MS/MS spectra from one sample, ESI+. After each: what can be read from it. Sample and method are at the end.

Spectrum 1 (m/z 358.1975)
70.065 <100> C4H8N+
72.081 <10> C4H10N+
84.045 <11> C4H6NO+
86.097 <92> C5H12N+
102.055 <7> C4H8NO2+
116.071 <7> C5H10NO2+
132.102 <68> C6H14NO2+
173.092 <31> C7H13N2O3+
181.097 <61> C9H13N2O2+
182.101 <7>
199.180 <9> C11H23N2O+
209.092 <48> C10H13N2O3+
210.095 <7>
229.155 <15> C11H21N2O3+
Annotation?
Likely formula C16H27N3O6 ([M+H]+, ion C16H28N3O6+). Class: Carboxylic acids and derivatives. Retention 77 s.
Chance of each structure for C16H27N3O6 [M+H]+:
Pro-Glu-Ile, CCC(C)C(NC(=O)C(CCC(=O)O)NC(=O)C1CCCN1)C(=O)O, p=0.12
Glu-Ile-Pro, CCC(C)C(NC(=O)C(N)CCC(=O)O)C(=O)N1CCCC1C(=O)O, p=0.03
none of these, p=0.85

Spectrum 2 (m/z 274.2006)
70.065 <13> C4H8N+
72.081 <15> C4H10N+
84.081 <20> C5H10N+
86.097 <24> C5H12N+
110.071 <5>
129.102 <5>
157.134 <5>
215.053 <9>
220.170 <7> C14H22NO+ (loss of 3 H2O)
232.928 <15>
238.181 <13> C14H24NO2+ (loss of 2 H2O)
250.939 <6>
256.190 <30> C14H26NO3+ (loss of H2O)
274.201 <100> C14H28NO4+ (precursor)
What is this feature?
Likely formula C14H27NO4 ([M+H]+, ion C14H28NO4+). Retention 78 s.

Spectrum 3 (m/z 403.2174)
70.065 <16> C4H8N+
72.081 <100> C4H10N+
86.097 <38> C5H12N+
102.055 <10> C4H8NO2+
110.071 <7> C5H8N3+
132.102 <7> C6H14NO2+
141.066 <7> C6H9N2O2+
159.076 <17> C6H11N2O3+
173.092 <12> C7H13N2O3+
187.071 <23> C7H11N2O4+
201.087 <14> C8H13N2O4+
203.138 <10> C9H19N2O3+
217.156 <12>
286.139 <7> C12H20N3O5+
What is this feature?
Likely formula C17H30N4O7 ([M+H]+, ion C17H31N4O7+). Class: Polypeptides. Retention 78 s.

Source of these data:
Species: Mus musculus
Acquired on: Q Exactive
Preparation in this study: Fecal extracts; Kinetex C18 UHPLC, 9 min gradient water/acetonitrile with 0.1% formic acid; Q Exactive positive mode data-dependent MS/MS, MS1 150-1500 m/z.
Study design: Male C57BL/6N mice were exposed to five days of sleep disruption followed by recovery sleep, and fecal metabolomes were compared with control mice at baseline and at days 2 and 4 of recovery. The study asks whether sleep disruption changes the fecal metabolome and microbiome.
Method: C18 UHPLC, Q Exactive, positive mode
Material: feces
Strain: C57BL/6N
Title: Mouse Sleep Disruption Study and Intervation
